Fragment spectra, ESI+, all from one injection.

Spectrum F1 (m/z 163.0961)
> m/z 57.034 I 686 "C3H5O+"
> m/z 59.049 I 310 "C3H7O+"
> m/z 71.049 I 879 "C4H7O+ (loss of C3H8O3)"
> m/z 73.065 I 84 "C4H9O+ (loss of C3H6O3)"
> m/z 75.044 I 514 "C3H7O2+ (loss of C4H8O2)"
> m/z 83.049 I 69 "C5H7O+ (loss of C2H8O3)"
> m/z 85.065 I 55 "C5H9O+ (loss of C2H6O3)"
> m/z 87.044 I 199 "C4H7O2+ (loss of C3H8O2)"
> m/z 89.060 I 999 "C4H9O2+ (loss of C3H6O2)"
> m/z 100.024 I 38
> m/z 105.033 I 517
> m/z 121.065 I 40
> m/z 121.958 I 429
> m/z 131.070 I 370 "C6H11O3+ (loss of CH4O)"
> m/z 139.968 I 87
> m/z 145.007 I 77
> m/z 145.086 I 35
> m/z 163.097 I 125 "C7H15O4+ (precursor)"
Interpretation: Ion C7H15O4+, likely [M+H]+ of C7H14O4; structure open. Estimated probability 0.81. Observed at 1.9 min.

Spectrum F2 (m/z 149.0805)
> m/z 57.034 I 999 "C3H5O+ (loss of C3H8O3)"
> m/z 59.049 I 125 "C3H7O+ (loss of C3H6O3)"
> m/z 75.044 I 677 "C3H7O2+ (loss of C3H6O2)"
> m/z 83.049 I 66 "C5H7O+ (loss of CH6O3)"
> m/z 87.044 I 380 "C4H7O2+ (loss of C2H6O2)"
> m/z 101.060 I 88 "C5H9O2+ (loss of CH4O2)"
> m/z 111.047 I 69
> m/z 131.070 I 211 "C6H11O3+ (loss of H2O)"
> m/z 149.081 I 158 "C6H13O4+ (precursor)"
Interpretation: Level 3: related to the [M+H]+ ion of Ethylene glycol diglycidyl ether, C(COCC1CO1)OCC1CO1, with -C2H2 (-26.0157 Da). That gives C6H12O4 ([M+H]+). Suggests C2H2 fewer. The scaffold is a hypothesis. Observed at 1.9 min.

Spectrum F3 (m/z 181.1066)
> m/z 57.034 I 471 "C3H5O+"
> m/z 59.049 I 379 "C3H7O+"
> m/z 71.049 I 921 "C4H7O+"
> m/z 73.065 I 47 "C4H9O+"
> m/z 75.044 I 315 "C3H7O2+"
> m/z 83.049 I 48 "C5H7O+ (loss of C2H10O4)"
> m/z 87.044 I 141 "C4H7O2+ (loss of C3H10O3)"
> m/z 89.060 I 999 "C4H9O2+ (loss of C3H8O3)"
> m/z 93.055 I 39
> m/z 107.070 I 54 "C4H11O3+ (loss of C3H6O2)"
> m/z 131.070 I 99 "C6H11O3+ (loss of CH6O2)"
> m/z 139.924 I 54
> m/z 140.041 I 36
> m/z 163.018 I 31
Interpretation: The ion is C7H17O5+. Estimated probability 1.00. Observed at 1.9 min.

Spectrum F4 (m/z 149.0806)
> m/z 57.034 I 999 "C3H5O+ (loss of C3H8O3)"
> m/z 59.049 I 124 "C3H7O+ (loss of C3H6O3)"
> m/z 73.028 I 32 "C3H5O2+ (loss of C3H8O2)"
> m/z 75.044 I 680 "C3H7O2+ (loss of C3H6O2)"
> m/z 83.049 I 70 "C5H7O+ (loss of CH6O3)"
> m/z 87.044 I 357 "C4H7O2+ (loss of C2H6O2)"
> m/z 101.060 I 105 "C5H9O2+ (loss of CH4O2)"
> m/z 112.991 I 33
> m/z 131.002 I 34
> m/z 131.070 I 270 "C6H11O3+ (loss of H2O)"
> m/z 149.081 I 203 "C6H13O4+ (precursor)"
Interpretation: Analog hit: Ethylene glycol diglycidyl ether | C(COCC1CO1)OCC1CO1 | [M+H]+ | delta -26.0157 | -C2H2. Formula C6H12O4, [M+H]+. Reads as C2H2 fewer. The formula is firmer than the structure. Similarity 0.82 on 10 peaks. Observed at 2.0 min.

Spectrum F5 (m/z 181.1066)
> m/z 57.034 I 501 "C3H5O+"
> m/z 59.049 I 456 "C3H7O+"
> m/z 71.049 I 814 "C4H7O+"
> m/z 75.044 I 335 "C3H7O2+"
> m/z 87.044 I 139 "C4H7O2+ (loss of C3H10O3)"
> m/z 89.060 I 999 "C4H9O2+ (loss of C3H8O3)"
> m/z 107.070 I 70 "C4H11O3+ (loss of C3H6O2)"
> m/z 111.968 I 98
> m/z 116.972 I 105
> m/z 131.070 I 134 "C6H11O3+ (loss of CH6O2)"
> m/z 135.032 I 96
> m/z 139.924 I 471
> m/z 140.041 I 159
> m/z 157.052 I 71
> m/z 157.935 I 171
> m/z 158.048 I 158
> m/z 163.018 I 192
> m/z 181.106 I 82 "C7H17O5+ (precursor)"
Interpretation: Ion C7H17O5+, likely [M+H]+ of C7H16O5; structure open. Class: Glycerolipids. Estimated probability 0.97. Observed at 2.0 min.
Possible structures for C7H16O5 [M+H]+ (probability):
- 3-(2-hydroxy-3-methoxypropoxy)propane-1,2-diol, COCC(O)COCC(O)CO 0.16
- 3-[(2S)-3-hydroxy-2-methoxypropoxy]propane-1,2-diol, COC(CO)COCC(O)CO 0.12
- COCC(CO)OC(CO)CO (in silico) 0.05
- 2-(2-hydroxy-3-methoxypropoxy)propane-1,3-diol, COCC(O)COC(CO)CO 0.04
- not listed 0.63

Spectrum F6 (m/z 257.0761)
> m/z 165.066 I 999 "C8H9N2O2+ (loss of C2H4O4)"
> m/z 183.076 I 109 "C8H11N2O3+ (loss of C2H2O3)"
> m/z 193.061 I 40
> m/z 211.071 I 808 "C9H11N2O4+ (loss of CH2O2)"
> m/z 222.076 I 32
> m/z 239.066 I 87 "C10H11N2O5+ (loss of H2O)"
> m/z 257.077 I 559 "C10H13N2O6+ (precursor)"
Interpretation: Ion C10H13N2O6+, likely [M+H]+ of C10H12N2O6; structure open. Estimated probability 0.91. Observed at 2.0 min.

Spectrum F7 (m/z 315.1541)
> m/z 70.065 I 28 "C4H8N+"
> m/z 83.049 I 14
> m/z 84.081 I 35 "C5H10N+"
> m/z 101.060 I 49 "C5H9O2+"
> m/z 111.055 I 108 "C5H7N2O+"
> m/z 157.061 I 428 "C6H9N2O3+"
> m/z 158.081 I 175 "C7H12NO3+"
> m/z 251.066 I 13
> m/z 269.149 I 55 "C13H21N2O4+ (loss of CH2O2)"
> m/z 297.145 I 35 "C14H21N2O5+ (loss of H2O)"
> m/z 315.155 I 999 "C14H23N2O6+ (precursor)"
Interpretation: The ion is C14H23N2O6+. Estimated probability 0.97. Observed at 2.1 min.

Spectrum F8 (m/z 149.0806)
> m/z 57.034 I 999 "C3H5O+ (loss of C3H8O3)"
> m/z 59.049 I 135 "C3H7O+ (loss of C3H6O3)"
> m/z 75.044 I 709 "C3H7O2+ (loss of C3H6O2)"
> m/z 83.049 I 58 "C5H7O+ (loss of CH6O3)"
> m/z 87.044 I 403 "C4H7O2+ (loss of C2H6O2)"
> m/z 93.055 I 42 "C3H9O3+ (loss of C3H4O)"
> m/z 101.060 I 97 "C5H9O2+ (loss of CH4O2)"
> m/z 131.002 I 30
> m/z 131.070 I 249 "C6H11O3+ (loss of H2O)"
> m/z 149.081 I 218 "C6H13O4+ (precursor)"
Interpretation: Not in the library, but it fragments like Ethylene glycol diglycidyl ether (C(COCC1CO1)OCC1CO1) offset by -26.0157 = -C2H2. That gives C6H12O4 ([M+H]+). Reads as C2H2 fewer. Treat the relationship as a lead only. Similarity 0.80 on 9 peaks. Observed at 2.1 min.

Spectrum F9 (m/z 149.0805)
> m/z 57.034 I 999 "C3H5O+ (loss of C3H8O3)"
> m/z 59.049 I 139 "C3H7O+ (loss of C3H6O3)"
> m/z 75.044 I 635 "C3H7O2+ (loss of C3H6O2)"
> m/z 83.049 I 67 "C5H7O+ (loss of CH6O3)"
> m/z 87.044 I 364 "C4H7O2+ (loss of C2H6O2)"
> m/z 101.060 I 94 "C5H9O2+ (loss of CH4O2)"
> m/z 131.002 I 37
> m/z 131.070 I 265 "C6H11O3+ (loss of H2O)"
> m/z 149.081 I 198 "C6H13O4+ (precursor)"
Interpretation: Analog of Ethylene glycol diglycidyl ether (C(COCC1CO1)OCC1CO1); mass difference -26.0157, -C2H2. So [M+H]+ of C6H12O4. Most simply C2H2 fewer, position undetermined. Treat the relationship as a lead only. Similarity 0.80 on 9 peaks. Observed at 2.2 min.

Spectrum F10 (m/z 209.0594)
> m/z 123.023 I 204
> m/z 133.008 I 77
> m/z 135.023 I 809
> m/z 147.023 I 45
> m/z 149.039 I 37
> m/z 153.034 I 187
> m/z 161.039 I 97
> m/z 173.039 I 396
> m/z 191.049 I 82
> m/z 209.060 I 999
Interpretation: The ion is best explained as C14H9O2+. Observed at 2.2 min.

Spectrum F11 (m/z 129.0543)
> m/z 55.018 I 131 "C3H3O+ (loss of C3H6O2)"
> m/z 55.055 I 44 "C4H7+ (loss of C2H2O3)"
> m/z 57.034 I 999 "C3H5O+ (loss of C3H4O2)"
> m/z 73.028 I 391 "C3H5O2+ (loss of C3H4O)"
> m/z 83.049 I 61 "C5H7O+ (loss of CH2O2)"
> m/z 83.086 I 38
> m/z 84.015 I 40
> m/z 84.044 I 40
> m/z 87.044 I 33
> m/z 93.020 I 42
> m/z 111.044 I 34
> m/z 112.099 I 30
> m/z 129.055 I 724 "C6H9O3+ (precursor)"
Interpretation: The ion is C6H9O3+. Estimated probability 0.99. Observed at 2.3 min.

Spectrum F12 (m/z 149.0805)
> m/z 57.034 I 999 "C3H5O+ (loss of C3H8O3)"
> m/z 59.049 I 145 "C3H7O+ (loss of C3H6O3)"
> m/z 75.044 I 679 "C3H7O2+ (loss of C3H6O2)"
> m/z 79.054 I 37
> m/z 83.049 I 60 "C5H7O+ (loss of CH6O3)"
> m/z 87.044 I 410 "C4H7O2+ (loss of C2H6O2)"
> m/z 93.070 I 57
> m/z 101.060 I 96 "C5H9O2+ (loss of CH4O2)"
> m/z 103.054 I 86
> m/z 107.049 I 55
> m/z 121.065 I 70
> m/z 131.001 I 41
> m/z 131.049 I 41
> m/z 131.070 I 251 "C6H11O3+ (loss of H2O)"
> m/z 131.085 I 47
> m/z 149.081 I 217 "C6H13O4+ (precursor)"
Interpretation: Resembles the [M+H]+ spectrum of Ethylene glycol diglycidyl ether (C(COCC1CO1)OCC1CO1, m/z 175.0965); the precursor differs by -C2H2. Ion C6H13O4+, neutral C6H12O4. The scaffold is a hypothesis. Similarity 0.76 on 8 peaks. Observed at 2.3 min.

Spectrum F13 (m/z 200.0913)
> m/z 110.060 I 28
> m/z 122.060 I 305 "C7H8NO+ (loss of C2H6O3)"
> m/z 136.076 I 344 "C8H10NO+ (loss of CH2O2 + H2O)"
> m/z 138.091 I 31
> m/z 139.075 I 52 "C8H11O2+ (loss of CH3NO2)"
> m/z 140.070 I 860 "C7H10NO2+ (loss of C2H4O2)"
> m/z 154.086 I 490 "C8H12NO2+ (loss of CH2O2)"
> m/z 164.070 I 135 "C9H10NO2+ (loss of 2 H2O)"
> m/z 165.055 I 27
> m/z 182.081 I 807 "C9H12NO3+ (loss of H2O)"
> m/z 200.091 I 999 "C9H14NO4+ (precursor)"
Interpretation: The ion is C9H14NO4+. Estimated probability 1.00. Observed at 2.3 min.

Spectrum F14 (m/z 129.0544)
> m/z 55.018 I 117 "C3H3O+ (loss of C3H6O2)"
> m/z 57.034 I 999 "C3H5O+ (loss of C3H4O2)"
> m/z 73.028 I 370 "C3H5O2+ (loss of C3H4O)"
> m/z 129.054 I 704 "C6H9O3+ (precursor)"
Interpretation: The ion is C6H9O3+. Estimated probability 0.99. Observed at 2.4 min.

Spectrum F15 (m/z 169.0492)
> m/z 55.018 I 69 "C3H3O+"
> m/z 67.054 I 75 "C5H7+"
> m/z 71.049 I 123 "C4H7O+ (loss of C4H2O3)"
> m/z 79.054 I 35 "C6H7+ (loss of C2H2O4)"
> m/z 95.049 I 999 "C6H7O+ (loss of C2H2O3)"
> m/z 97.065 I 159 "C6H9O+ (loss of C2O3)"
> m/z 113.060 I 216 "C6H9O2+ (loss of C2O2)"
> m/z 123.044 I 32 "C7H7O2+ (loss of CH2O2)"
> m/z 141.054 I 612 "C7H9O3+ (loss of CO)"
> m/z 146.973 I 71
> m/z 169.049 I 81 "C8H9O4+ (precursor)"
Interpretation: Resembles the [M+H]+ spectrum of patulin (O=C1C=C2C(=CCOC2O)O1, m/z 155.0339); the precursor differs by +CH2. So [M+H]+ of C8H8O4. The scaffold is a hypothesis. Observed at 2.4 min.

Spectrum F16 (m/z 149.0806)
> m/z 57.034 I 999 "C3H5O+ (loss of C3H8O3)"
> m/z 59.049 I 143 "C3H7O+ (loss of C3H6O3)"
> m/z 73.028 I 32 "C3H5O2+ (loss of C3H8O2)"
> m/z 75.044 I 706 "C3H7O2+ (loss of C3H6O2)"
> m/z 83.049 I 65 "C5H7O+ (loss of CH6O3)"
> m/z 87.044 I 411 "C4H7O2+ (loss of C2H6O2)"
> m/z 93.070 I 36
> m/z 101.060 I 87 "C5H9O2+ (loss of CH4O2)"
> m/z 121.028 I 36
> m/z 131.070 I 277 "C6H11O3+ (loss of H2O)"
> m/z 149.081 I 217 "C6H13O4+ (precursor)"
Interpretation: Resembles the [M+H]+ spectrum of Ethylene glycol diglycidyl ether (C(COCC1CO1)OCC1CO1, m/z 175.0965); the precursor differs by -C2H2. Formula C6H12O4, [M+H]+. Most simply C2H2 fewer, position undetermined. The link is tentative. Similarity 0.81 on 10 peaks. Observed at 2.4 min.

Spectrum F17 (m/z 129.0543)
> m/z 55.018 I 114 "C3H3O+ (loss of C3H6O2)"
> m/z 57.034 I 999 "C3H5O+ (loss of C3H4O2)"
> m/z 73.028 I 390 "C3H5O2+ (loss of C3H4O)"
> m/z 129.055 I 702 "C6H9O3+ (precursor)"
Interpretation: The ion is C6H9O3+. Estimated probability 0.99. Observed at 2.5 min.

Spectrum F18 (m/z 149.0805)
> m/z 55.055 I 31 "C4H7+ (loss of C2H6O4)"
> m/z 57.034 I 999 "C3H5O+ (loss of C3H8O3)"
> m/z 59.049 I 128 "C3H7O+ (loss of C3H6O3)"
> m/z 75.044 I 643 "C3H7O2+ (loss of C3H6O2)"
> m/z 83.049 I 51 "C5H7O+ (loss of CH6O3)"
> m/z 87.044 I 357 "C4H7O2+ (loss of C2H6O2)"
> m/z 101.060 I 92 "C5H9O2+ (loss of CH4O2)"
> m/z 121.064 I 45
> m/z 131.070 I 260 "C6H11O3+ (loss of H2O)"
> m/z 149.081 I 191 "C6H13O4+ (precursor)"
Interpretation: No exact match. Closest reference: Ethylene glycol diglycidyl ether, C(COCC1CO1)OCC1CO1 ([M+H]+ 175.0965), shifted by -26.0157 (-C2H2). So [M+H]+ of C6H12O4. Most simply C2H2 fewer, position undetermined. Treat the relationship as a lead only. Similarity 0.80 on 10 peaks. Observed at 2.5 min.

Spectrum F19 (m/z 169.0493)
> m/z 67.054 I 158 "C5H7+"
> m/z 69.070 I 174 "C5H9+ (loss of C3O4)"
> m/z 71.049 I 105 "C4H7O+ (loss of C4H2O3)"
> m/z 81.070 I 176 "C6H9+ (loss of C2O4)"
> m/z 95.049 I 439 "C6H7O+ (loss of C2H2O3)"
> m/z 95.086 I 102
> m/z 97.065 I 515 "C6H9O+ (loss of C2O3)"
> m/z 105.070 I 100
> m/z 109.065 I 235
> m/z 111.080 I 187
> m/z 113.059 I 146 "C6H9O2+ (loss of C2O2)"
> m/z 123.044 I 999 "C7H7O2+ (loss of CH2O2)"
> m/z 123.080 I 284
> m/z 128.951 I 212
> m/z 141.054 I 275 "C7H9O3+ (loss of CO)"
> m/z 146.973 I 376
> m/z 151.075 I 156
> m/z 169.049 I 107 "C8H9O4+ (precursor)"
Interpretation: The ion is C8H9O4+. Estimated probability 0.99. Observed at 2.6 min.
Possible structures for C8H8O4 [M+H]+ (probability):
- Norcantharidin, O=C1OC(=O)C2C3CCC(O3)C12 0.11
- not listed 0.89

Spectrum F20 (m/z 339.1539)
> m/z 70.065 I 58 "C4H8N+"
> m/z 86.096 I 71 "C5H12N+"
> m/z 98.060 I 173 "C5H8NO+"
> m/z 116.071 I 168 "C5H10NO2+"
> m/z 122.060 I 135 "C7H8NO+"
> m/z 134.081 I 630 "C5H12NO3+"
> m/z 136.076 I 692 "C8H10NO+"
> m/z 142.086 I 61 "C7H12NO2+"
> m/z 150.055 I 173 "C8H8NO2+"
> m/z 152.071 I 999 "C8H10NO2+"
> m/z 164.070 I 974 "C9H10NO2+"
> m/z 170.081 I 222 "C8H12NO3+"
> m/z 178.086 I 438 "C10H12NO2+"
> m/z 182.081 I 366 "C9H12NO3+"
> m/z 197.092 I 116 "C9H13N2O3+"
> m/z 303.133 I 245 "C16H19N2O4+ (loss of 2 H2O)"
> m/z 321.144 I 138 "C16H21N2O5+ (loss of H2O)"
> m/z 339.154 I 171 "C16H23N2O6+ (precursor)"
Interpretation: The ion is C16H23N2O6+. Estimated probability 0.93. Observed at 2.6 min.

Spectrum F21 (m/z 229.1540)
> m/z 70.065 I 107 "C4H8N+"
> m/z 86.096 I 579 "C5H12N+"
> m/z 113.964 I 45
> m/z 116.070 I 999 "C5H10NO2+"
> m/z 154.982 I 109
> m/z 155.029 I 42
> m/z 164.984 I 193
> m/z 172.992 I 50
> m/z 180.997 I 44
> m/z 182.081 I 45
> m/z 188.000 I 70
> m/z 192.065 I 49
> m/z 199.008 I 185
> m/z 209.060 I 249
> m/z 210.076 I 160
> m/z 211.007 I 53
> m/z 211.079 I 48
> m/z 229.155 I 62 "C11H21N2O3+ (precursor)"
Interpretation: Ion C11H21N2O3+, likely [M+H]+ of C11H20N2O3; structure open. Estimated probability 0.99. Observed at 2.6 min.
Possible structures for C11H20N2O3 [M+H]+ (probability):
- Leucylproline, CC(C)CC(N)C(=O)N1CCCC1C(=O)O 0.18
- H-Ile-Pro-OH, CCC(C)C(N)C(=O)N1CCCC1C(=O)O 0.12
- not listed 0.70

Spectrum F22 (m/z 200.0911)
> m/z 74.096 I 47
> m/z 112.991 I 31
> m/z 115.087 I 57
> m/z 126.091 I 126 "C7H12NO+ (loss of C2H2O3)"
> m/z 128.951 I 43
> m/z 131.001 I 56
> m/z 139.075 I 59 "C8H11O2+ (loss of CH3NO2)"
> m/z 149.012 I 58
> m/z 154.086 I 999 "C8H12NO2+ (loss of CH2O2)"
> m/z 182.081 I 100 "C9H12NO3+ (loss of H2O)"
> m/z 200.092 I 181 "C9H14NO4+ (precursor)"
Interpretation: Best ion formula, uncertain: C9H14NO4+. Estimated probability 0.86. Observed at 2.7 min.

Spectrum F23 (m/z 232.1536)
> m/z 57.034 I 82 "C3H5O+"
> m/z 72.081 I 299 "C4H10N+"
> m/z 84.081 I 72 "C5H10N+"
> m/z 86.096 I 74 "C5H12N+"
> m/z 105.963 I 96
> m/z 113.060 I 335 "C6H9O2+"
> m/z 121.065 I 156 "C8H9O+"
> m/z 139.075 I 92 "C8H11O2+ (loss of C3H11NO2)"
> m/z 149.012 I 205
> m/z 149.953 I 99
> m/z 151.977 I 215
> m/z 163.976 I 68
> m/z 169.086 I 999 "C9H13O3+ (loss of C2H9NO)"
> m/z 172.133 I 803 "C9H18NO2+ (loss of C2H4O2)"
> m/z 186.149 I 219 "C10H20NO2+ (loss of CH2O2)"
> m/z 187.097 I 651
> m/z 191.970 I 126
> m/z 232.154 I 437 "C11H22NO4+ (precursor)"
Interpretation: The ion is C11H22NO4+. Estimated probability 0.94. Observed at 2.7 min.

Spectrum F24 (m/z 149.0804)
> m/z 57.034 I 999 "C3H5O+ (loss of C3H8O3)"
> m/z 59.049 I 151 "C3H7O+ (loss of C3H6O3)"
> m/z 73.028 I 41 "C3H5O2+ (loss of C3H8O2)"
> m/z 75.044 I 706 "C3H7O2+ (loss of C3H6O2)"
> m/z 83.049 I 65 "C5H7O+ (loss of CH6O3)"
> m/z 84.015 I 61
> m/z 84.044 I 38
> m/z 87.044 I 383 "C4H7O2+ (loss of C2H6O2)"
> m/z 93.020 I 39
> m/z 93.070 I 78
> m/z 101.060 I 90 "C5H9O2+ (loss of CH4O2)"
> m/z 107.085 I 40
> m/z 121.028 I 50
> m/z 121.065 I 86
> m/z 121.101 I 55
> m/z 131.049 I 39
> m/z 131.070 I 279 "C6H11O3+ (loss of H2O)"
> m/z 149.081 I 261 "C6H13O4+ (precursor)"
Interpretation: The ion is C6H13O4+. Estimated probability 0.99. Observed at 2.7 min.

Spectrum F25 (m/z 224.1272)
> m/z 58.065 I 99 "C3H8N+"
> m/z 93.070 I 149 "C7H9+"
> m/z 113.964 I 109
> m/z 121.065 I 114 "C8H9O+"
> m/z 124.076 I 165 "C7H10NO+"
> m/z 136.076 I 288 "C8H10NO+ (loss of C4H8O2)"
> m/z 141.921 I 130
> m/z 141.958 I 130
> m/z 149.012 I 116
> m/z 155.974 I 73
> m/z 159.932 I 61
> m/z 159.969 I 129
> m/z 165.055 I 405 "C9H9O3+ (loss of C3H9N)"
> m/z 178.086 I 135 "C10H12NO2+ (loss of C2H6O)"
> m/z 182.081 I 66 "C9H12NO3+ (loss of C3H6)"
> m/z 182.950 I 96
> m/z 206.081 I 92
> m/z 224.128 I 999 "C12H18NO3+ (precursor)"
Interpretation: The ion is C12H18NO3+. Estimated probability 1.00. Observed at 2.7 min.

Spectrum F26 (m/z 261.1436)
> m/z 84.044 I 265 "C4H6NO+"
> m/z 84.081 I 31
> m/z 86.060 I 36 "C4H8NO+"
> m/z 86.096 I 999 "C5H12N+"
> m/z 120.044 I 121
> m/z 130.050 I 187 "C5H8NO3+"
> m/z 130.087 I 45
> m/z 132.102 I 665 "C6H14NO2+"
> m/z 141.066 I 290
> m/z 149.012 I 52
> m/z 198.112 I 230 "C10H16NO3+ (loss of CH5NO2)"
> m/z 214.053 I 256
> m/z 215.055 I 55
> m/z 223.049 I 42
> m/z 232.108 I 166
> m/z 233.111 I 47
> m/z 244.118 I 143 "C11H18NO5+ (loss of NH3)"
Interpretation: [M+H]+ of C11H20N2O5. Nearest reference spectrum gamma-Glutamylleucine, CC(C)CC(NC(=O)CCC(N)C(=O)O)C(=O)O; the fit is partial, so an isomer is as likely. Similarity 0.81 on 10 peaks. Observed at 2.7 min.

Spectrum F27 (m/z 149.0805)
> m/z 55.055 I 60 "C4H7+ (loss of C2H6O4)"
> m/z 57.034 I 999 "C3H5O+ (loss of C3H8O3)"
> m/z 59.049 I 159 "C3H7O+ (loss of C3H6O3)"
> m/z 75.044 I 697 "C3H7O2+ (loss of C3H6O2)"
> m/z 83.049 I 91 "C5H7O+ (loss of CH6O3)"
> m/z 83.085 I 55
> m/z 84.015 I 70
> m/z 87.044 I 378 "C4H7O2+ (loss of C2H6O2)"
> m/z 93.020 I 63
> m/z 93.070 I 117
> m/z 101.060 I 96 "C5H9O2+ (loss of CH4O2)"
> m/z 107.086 I 65
> m/z 107.960 I 55
> m/z 121.028 I 55
> m/z 121.065 I 96
> m/z 131.070 I 250 "C6H11O3+ (loss of H2O)"
> m/z 131.086 I 54
> m/z 149.081 I 208 "C6H13O4+ (precursor)"
Interpretation: The ion is C6H13O4+. Estimated probability 0.99. Observed at 2.8 min.

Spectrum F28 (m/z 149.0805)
> m/z 57.034 I 999 "C3H5O+ (loss of C3H8O3)"
> m/z 59.049 I 153 "C3H7O+ (loss of C3H6O3)"
> m/z 75.044 I 719 "C3H7O2+ (loss of C3H6O2)"
> m/z 79.054 I 56
> m/z 83.049 I 73 "C5H7O+ (loss of CH6O3)"
> m/z 84.015 I 84
> m/z 84.044 I 55
> m/z 87.044 I 454 "C4H7O2+ (loss of C2H6O2)"
> m/z 93.020 I 73
> m/z 93.070 I 121
> m/z 101.060 I 81 "C5H9O2+ (loss of CH4O2)"
> m/z 107.085 I 82
> m/z 121.065 I 107
> m/z 121.076 I 265
> m/z 121.101 I 54
> m/z 131.070 I 306 "C6H11O3+ (loss of H2O)"
> m/z 131.086 I 63
> m/z 149.081 I 288 "C6H13O4+ (precursor)"
Interpretation: The ion is C6H13O4+. Estimated probability 0.99. Observed at 2.9 min.

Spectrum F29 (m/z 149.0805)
> m/z 57.034 I 999 "C3H5O+ (loss of C3H8O3)"
> m/z 59.049 I 146 "C3H7O+ (loss of C3H6O3)"
> m/z 75.044 I 633 "C3H7O2+ (loss of C3H6O2)"
> m/z 83.049 I 72 "C5H7O+ (loss of CH6O3)"
> m/z 84.015 I 138
> m/z 87.044 I 338 "C4H7O2+ (loss of C2H6O2)"
> m/z 93.020 I 72
> m/z 93.070 I 160
> m/z 97.008 I 99
> m/z 101.059 I 104 "C5H9O2+ (loss of CH4O2)"
> m/z 107.085 I 86
> m/z 107.960 I 57
> m/z 121.028 I 100
> m/z 121.065 I 69
> m/z 131.049 I 63
> m/z 131.070 I 310 "C6H11O3+ (loss of H2O)"
> m/z 131.085 I 54
> m/z 149.081 I 253 "C6H13O4+ (precursor)"
Interpretation: The ion is C6H13O4+. Estimated probability 0.99. Observed at 3.0 min.

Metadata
Sample origin: Gorilla gorilla
Instrument: Q Exactive
Material: feces
Extract: 50% methanol
Method: LC-MS/MS, Q Exactive, DDA
Study: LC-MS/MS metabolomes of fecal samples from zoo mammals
